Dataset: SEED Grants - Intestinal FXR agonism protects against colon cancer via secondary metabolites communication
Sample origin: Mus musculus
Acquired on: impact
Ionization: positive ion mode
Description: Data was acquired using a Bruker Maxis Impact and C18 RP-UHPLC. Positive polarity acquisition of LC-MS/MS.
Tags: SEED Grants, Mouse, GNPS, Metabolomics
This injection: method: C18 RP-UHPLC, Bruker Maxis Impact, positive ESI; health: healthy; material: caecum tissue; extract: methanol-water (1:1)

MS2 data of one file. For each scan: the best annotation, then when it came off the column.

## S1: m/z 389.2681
[389.270] 100.0 C24H37O4+ (precursor); [353.247] 95.7 C24H33O2+ (loss of 2 H2O); [371.258] 87.8 C24H35O3+ (loss of H2O); [335.238] 52.8 C24H31O+ (loss of 3 H2O); [159.117] 51.9 C12H15+; [185.131] 46.1 C14H17+; [197.132] 42.2 C15H17+; [133.102] 41.0; [119.087] 39.4; [211.149] 37.6 C16H19+; [147.116] 36.3 C11H15+; [199.143] 35.6; [169.101] 35.3 C13H13+; [171.117] 35.1 C13H15+; [107.085] 33.4 C8H11+; [259.169] 31.2 C17H23O2+; [145.101] 30.5 C11H13+; [213.164] 30.2 C16H21+
What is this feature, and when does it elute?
Composition C24H37O4+; not identified further. Class: Steroids and steroid derivatives. tR 5.2 min.

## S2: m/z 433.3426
[130.086] 100.0 C6H12NO2+; [129.102] 64.8 C6H13N2O+; [147.113] 44.2 C6H15N2O2+; [84.081] 34.8 C5H10N+; [433.338] 28.6 C26H45N2O3+ (precursor); [133.101] 19.1 C10H13+; [131.088] 17.1; [171.116] 15.7 C13H15+; [203.177] 15.7; [95.086] 11.7 C7H11+; [105.068] 11.7; [119.087] 11.1; [148.118] 10.2; [93.070] 10.1 C7H9+; [120.092] 7.9; [157.101] 7.3 C12H13+; [175.145] 6.4 C8H19N2O2+; [193.014] 6.2
What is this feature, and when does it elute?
Lipid FA 20:4 amide of lysine (C26H44N2O3, [M+H]+); chains and positions are not fixed. tR 6.0 min.

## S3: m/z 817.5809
[355.263] 100.0 C24H35O2+; [373.273] 60.9 C24H37O3+; [356.266] 24.8; [374.276] 13.9; [391.282] 12.1 C24H39O4+; [337.251] 11.4 C24H33O+; [159.118] 4.6; [392.287] 3.6; [173.132] 3.2; [357.268] 3.0; [213.163] 2.8; [319.240] 2.7; [338.255] 2.6; [147.113] 2.4; [199.147] 2.4; [120.080] 2.3; [273.182] 2.2
Annotation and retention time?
Composition C48H81O10+; not identified further. tR 5.0 min.
Possible structures for C24H40O5 [2M+H]+ (probability): cholic acid, CC(CCC(=O)O)C1CCC2C3C(O)CC4CC(O)CCC4(C)C3CC(O)C12C: 0.30; other: 0.70

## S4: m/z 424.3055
[371.258] 100.0 C24H35O3+ (loss of 2 H2O + NH3); [353.248] 37.5 C24H33O2+ (loss of H9NO3); [372.263] 20.1; [389.268] 17.1 C24H37O4+ (loss of H2O + NH3); [335.235] 13.1 C24H31O+ (loss of H11NO4); [354.250] 11.0; [211.148] 9.4 C16H19+; [355.262] 9.1; [336.241] 7.5; [159.119] 6.7; [245.153] 6.3; [175.149] 6.2 C13H19+; [199.146] 6.2; [283.202] 5.9; [373.268] 5.9; [229.161] 5.7; [145.101] 5.7 C11H13+; [241.157] 5.6
Which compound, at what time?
Likely formula C24H38O5 ([M+NH4]+, ion C24H42NO5+). Class: Steroids and steroid derivatives. tR 5.2 min.
Possible structures for C24H38O5 [M+NH4]+ (probability): 3-alpha-7-beta-12-keto, CC(CCC(=O)O)C1CCC2C3C(O)CC4CC(O)CCC4(C)C3CC(=O)C12C: 0.21; 3beta,7alpha,12alpha-Trihydroxychol-5-en-24-oic Acid, CC(CCC(=O)O)C1CCC2C3C(O)C=C4CC(O)CCC4(C)C3CC(O)C12C: 0.09; 3-Dehydrocholic acid, CC(CCC(=O)O)C1CCC2C3C(O)CC4CC(=O)CCC4(C)C3CC(O)C12C: 0.08; 7-Ketodeoxycholic acid, CC(CCC(=O)O)C1CCC2C3C(=O)CC4CC(O)CCC4(C)C3CC(O)C12C: 0.07; CC(CCC(=O)O)C1CCC2C3C(O)CC4CC(O)CCC4(C)C3C(=O)CC12C: 0.04; other: 0.51

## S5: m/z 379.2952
[344.257] 100.0 C22H34NO2+ (loss of H2O + NH3); [361.285] 65.1 C22H37N2O2+ (loss of H2O); [245.189] 45.9 C17H25O+; [175.074] 39.0 C11H11O2+; [163.075] 37.5 C10H11O2+; [147.080] 36.0 C10H11O+; [273.183] 34.7; [255.176] 30.3; [227.178] 29.3; [161.097] 25.3 C11H13O+; [185.097] 25.2 C13H13O+; [203.107] 23.4 C13H15O2+; [175.111] 22.6 C12H15O+; [171.115] 22.3; [345.262] 22.3; [189.090] 21.4 C12H13O2+; [206.117] 19.9 C12H16NO2+; [151.077] 19.7
Identity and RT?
Ion formula probably C22H39N2O3+. tR 4.8 min.

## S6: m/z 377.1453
[243.087] 100.0; [377.145] 24.8 C17H21N4O6+ (precursor); [172.087] 14.4 C10H10N3+; [216.076] 13.7; [244.090] 11.0; [359.132] 6.6 C17H19N4O5+ (loss of H2O); [200.083] 5.1; [198.065] 5.1 C11H8N3O+; [217.078] 2.6
Annotation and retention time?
C17H20N4O6, seen as [M+H]+. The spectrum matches Riboflavin, Cc1cc2nc3c(O)nc(=O)nc-3n(CC(O)C(O)C(O)CO)c2cc1C (MSI level 2). tR 2.8 min.

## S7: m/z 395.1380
[204.044] 100.0; [395.139] 58.9 C17H23N4O5S+ (precursor); [156.011] 54.2 C6H6NO2S+; [124.087] 43.5 C6H10N3+; [99.044] 25.2 C5H7O2+; [108.045] 23.1 C6H6NO+; [186.032] 19.6; [272.057] 16.4; [117.055] 14.6 C5H9O3+; [279.090] 12.2 C12H15N4O2S+; [208.097] 10.9 C11H14NO3+; [224.093] 9.4 C11H14NO4+; [213.113] 8.7; [206.082] 8.4 C11H12NO3+; [92.050] 7.1 C6H6N+; [174.091] 7.1 C11H12NO+; [157.013] 6.9; [124.039] 6.6 C6H6NO2+
Identity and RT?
Likely formula C17H22N4O5S ([M+H]+, ion C17H23N4O5S+). tR 2.7 min.
Possible structures for C17H22N4O5S [M+H]+ (probability): Cc1cc(C)nc(NS(=O)(=O)c2ccc(NC3CC(O)C(CO)O3)cc2)n1 (in silico): 0.17; other: 0.83

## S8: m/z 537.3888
[537.390] 100.0 C30H53N2O6+ (precursor); [519.376] 43.0 C30H51N2O5+ (loss of H2O); [501.369] 37.4 C30H49N2O4+ (loss of 2 H2O); [129.102] 30.7 C6H13N2O+; [147.113] 28.8 C6H15N2O2+; [183.102] 21.8 C10H15O3+; [130.086] 21.5 C6H12NO2+; [502.368] 19.4; [234.127] 14.6 C17H16N+; [520.381] 14.1; [483.359] 12.9 C30H47N2O3+ (loss of 3 H2O); [197.125] 11.0; [337.258] 9.3 C17H37O6+; [396.180] 8.0; [84.081] 7.8 C5H10N+; [211.145] 7.5 C11H19N2O2+; [233.118] 6.5 C14H17O3+; [159.115] 6.2
What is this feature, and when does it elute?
Likely formula C30H52N2O6 ([M+H]+, ion C30H53N2O6+). tR 3.9 min.

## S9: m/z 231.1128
[143.073] 100.0 C10H9N+•; [158.097] 96.6 C11H12N+ (loss of C2H3NO2); [168.081] 50.6 C12H10N+ (loss of CH5NO2); [130.065] 24.5 C9H8N+ indolylmethyl (quinolinium); [156.080] 20.7 C11H10N+ (loss of C2H5NO2); [159.100] 19.9; [144.078] 18.0; [157.088] 16.0 C11H11N+•; [154.065] 15.0 C11H8N+ (loss of C2H7NO2); [169.086] 11.1; [167.075] 9.0; [118.065] 8.4 C8H8N+; [146.060] 7.9 C9H8NO+ (loss of C4H7NO); [196.075] 6.7; [142.070] 6.4; [117.058] 6.1; [155.072] 5.3; [188.070] 3.5
Annotation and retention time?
C13H14N2O2, seen as [M+H]+. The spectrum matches Tetrahydroharman-3-carboxylic acid, N1C(C(=O)O)Cc2c([nH]c3ccccc23)C1C (MSI level 2). tR 1.7 min.

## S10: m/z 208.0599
[162.055] 100.0 C9H8NO2+ (loss of CH2O2); [144.045] 37.8 C9H6NO+ (loss of CH2O2 + H2O); [134.061] 18.2 C8H8NO+ (loss of C2H2O3); [116.050] 17.5 C8H6N+ (loss of C2H4O4); [117.054] 9.3; [106.064] 7.9; [163.057] 7.9; [135.062] 5.2; [130.068] 5.2; [120.050] 4.9; [89.040] 4.9; [117.035] 4.6; [103.054] 4.4 C8H7+; [145.028] 3.7; [204.102] 3.7; [104.050] 3.6; [164.069] 3.5; [147.982] 3.2
Identity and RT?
Likely formula C10H9NO4 ([M+H]+, ion C10H10NO4+). Class: Indoles and derivatives. tR 1.4 min.
Possible structures for C10H9NO4 [M+H]+ (probability): 2-(7-hydroxy-2-oxo-1,3-dihydroindol-3-yl)acetic acid, O=C(O)CC1C(=O)Nc2c(O)cccc21: 0.14; 2-(6-hydroxy-2-oxo-1,3-dihydroindol-3-yl)acetic acid, O=C(O)CC1C(=O)Nc2cc(O)ccc21: 0.05; 2-(5-hydroxy-2-oxo-1,3-dihydroindol-3-yl)acetic acid, O=C(O)CC1C(=O)Nc2ccc(O)cc21 (in silico): 0.03; other: 0.78

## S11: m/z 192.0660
[146.059] 100.0 C9H8NO+ (loss of CH2O2); [128.050] 89.4 C9H6N+ (loss of CH2O2 + H2O); [132.047] 24.5; [135.042] 17.0; [147.064] 12.4; [129.054] 10.8; [107.050] 10.4; [118.066] 8.3 C8H8N+ (loss of C2H2O3); [104.051] 6.8; [120.048] 4.0; [155.004] 3.6; [133.044] 3.4; [147.093] 3.4
Which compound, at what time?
Neutral formula C10H9NO3 ([M+H]+); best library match (2-oxo-2,3-dihydro-1H-indol-3-yl)acetic acid, SMILES O=C(O)CC1C(O)=Nc2ccccc21. tR 2.4 min.

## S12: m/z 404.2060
[105.070] 100.0 C8H9+; [121.065] 82.4 C8H9O+; [93.071] 16.6 C7H9+; [106.073] 10.1; [111.045] 8.3 C6H7O2+; [129.055] 7.1 C6H9O3+; [91.054] 5.4 C7H7+; [122.068] 5.2; [267.120] 4.0; [119.050] 3.6; [99.044] 3.1; [103.057] 2.5; [143.085] 2.5
What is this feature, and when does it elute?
Likely formula C22H26O6 ([M+NH4]+, ion C22H30NO6+). tR 5.3 min.
Possible structures for C22H26O6 [M+NH4]+ (probability): Cc1ccc(C2OC3COC(c4ccc(C)cc4)OC3C(C(O)CO)O2)cc1: 0.47; Cc1ccc(C2OCC(C(O)C(O)C3COC(c4ccc(C)cc4)O3)O2)cc1: 0.09; Cc1ccccc1C1OC2COC(c3ccccc3C)OC2C(C(O)CO)O1: 0.04; Cc1ccc(C2OCC(C3OC(c4ccc(C)cc4)OC3C(O)CO)O2)cc1: 0.03; other: 0.37

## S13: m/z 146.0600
[117.057] 100.0 C8H7N+•; [91.055] 96.3; [118.065] 79.5 C8H8N+ (loss of CO); [92.058] 16.7; [89.040] 8.7 C7H5+ (loss of C2H3NO); [90.050] 6.8; [116.049] 4.6 C8H6N+ (loss of CH2O); [119.070] 4.0; [91.079] 3.6; [93.065] 2.8
What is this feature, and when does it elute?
Composition C9H8NO+; not identified further. tR 3.1 min.

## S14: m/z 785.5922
[357.278] 100.0 C24H37O2+; [358.282] 28.9; [355.263] 15.1 C24H35O2+; [339.268] 10.2 C24H35O+; [373.273] 7.8 C24H37O3+; [337.253] 6.1 C24H33O+; [356.266] 5.7; [359.285] 3.6; [340.270] 3.2; [243.211] 3.1; [195.137] 3.1; [215.179] 2.9; [321.257] 2.9; [374.275] 2.7; [375.288] 2.6; [275.200] 2.3; [247.170] 2.3; [261.185] 2.1
Annotation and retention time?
Composition C48H81O8+; not identified further. Class: Steroids and steroid derivatives. tR 6.0 min.
Possible structures for C24H40O4 [2M+H]+ (probability): Deoxycholic acid, CC(CCC(=O)O)C1CCC2C3CCC4CC(O)CCC4(C)C3CC(O)C12C: 0.30; ChenoDeoxyCholic acid, CC(CCC(=O)O)C1CCC2C3C(O)CC4CC(O)CCC4(C)C3CCC12C: 0.13; Hyodeoxycholic acid, CC(CCC(=O)O)C1CCC2C3CC(O)C4CC(O)CCC4(C)C3CCC12C: 0.05; CC(CCC(=O)O)C1CCC2C3CCC4CC(O)CCC4(C)C3C(O)CC12C: 0.04; 1beta,3alpha-Dihydroxy-5beta-cholan-24-oic Acid, CC(CCC(=O)O)C1CCC2C3CCC4CC(O)CC(O)C4(C)C3CCC12C: 0.03; other: 0.45

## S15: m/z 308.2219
[290.211] 100.0 C18H28NO2+ (loss of H2O); [308.222] 89.6 C18H30NO3+ (precursor); [211.133] 25.3 C12H19O3+ (loss of C6H11N); [291.214] 22.3; [179.131] 15.1 C11H17NO+•; [136.076] 11.2 C8H10NO+; [197.119] 9.3; [212.137] 9.0; [192.138] 8.9 C12H18NO+; [262.215] 8.7 C17H28NO+ (loss of CH2O2); [122.061] 7.4 C7H8NO+; [198.124] 4.6; [150.093] 3.8; [178.124] 3.6; [183.099] 3.6; [206.152] 3.5; [137.082] 3.1; [180.135] 3.1
Identity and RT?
Likely formula C18H29NO3 ([M+H]+, ion C18H30NO3+). tR 4.2 min.

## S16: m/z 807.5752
[415.281] 100.0; [413.266] 82.7; [414.269] 26.2; [433.291] 25.5; [416.284] 23.7; [434.296] 5.9; [357.279] 4.7 C24H37O2+; [417.289] 2.8
Which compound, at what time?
Composition C48H80NaO8+; not identified further. tR 6.0 min.

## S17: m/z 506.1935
[315.134] 100.0 C17H19N2O4+; [269.129] 69.9 C16H17N2O2+; [298.107] 51.4 C17H16NO4+; [254.118] 45.3 C16H16NO2+; [136.077] 31.3; [478.194] 22.6 C26H28N3O6+ (loss of CO); [316.135] 21.0; [433.176] 19.4 C25H25N2O5+ (loss of C2H3NO2); [176.069] 17.8 C10H10NO2+; [119.075] 15.5; [432.196] 14.8; [270.125] 13.1; [443.163] 12.8; [255.119] 11.4; [160.077] 11.3; [387.172] 11.0 C24H23N2O3+; [120.081] 10.9 C8H10N+; [461.174] 10.1
Which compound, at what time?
Likely formula C27H27N3O7 ([M+H]+, ion C27H28N3O7+). tR 2.7 min.
Possible structures for C27H27N3O7 [M+H]+ (probability): NC1Cc2ccc(O)c(c2)Oc2ccc(cc2)CC(C(=O)O)NC(=O)C(Cc2ccc(O)cc2)NC1=O (in silico): 0.14; NC1Cc2ccc(cc2)Oc2cc(ccc2O)CC(C(=O)O)N=C(O)C(Cc2ccc(O)cc2)N=C1O (in silico): 0.03; other: 0.83

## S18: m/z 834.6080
[355.263] 100.0 C24H35O2+; [373.273] 90.1 C24H37O3+; [356.266] 24.2; [426.321] 22.8 C24H44NO5+; [374.277] 22.2; [391.283] 8.6 C24H39O4+; [427.323] 5.9; [337.251] 3.5; [375.280] 3.3; [817.580] 3.1; [431.277] 2.9; [357.269] 2.2; [245.153] 2.0
What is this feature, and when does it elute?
Composition C48H84NO10+; not identified further. tR 5.2 min.

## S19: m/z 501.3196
[227.128] 100.0 C12H19O4+; [212.105] 31.1 C11H16O4+•; [228.132] 18.4; [226.121] 6.2; [274.143] 5.5; [213.109] 5.2; [211.098] 3.0
Identity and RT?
Composition C30H45O6+; not identified further. tR 5.6 min.
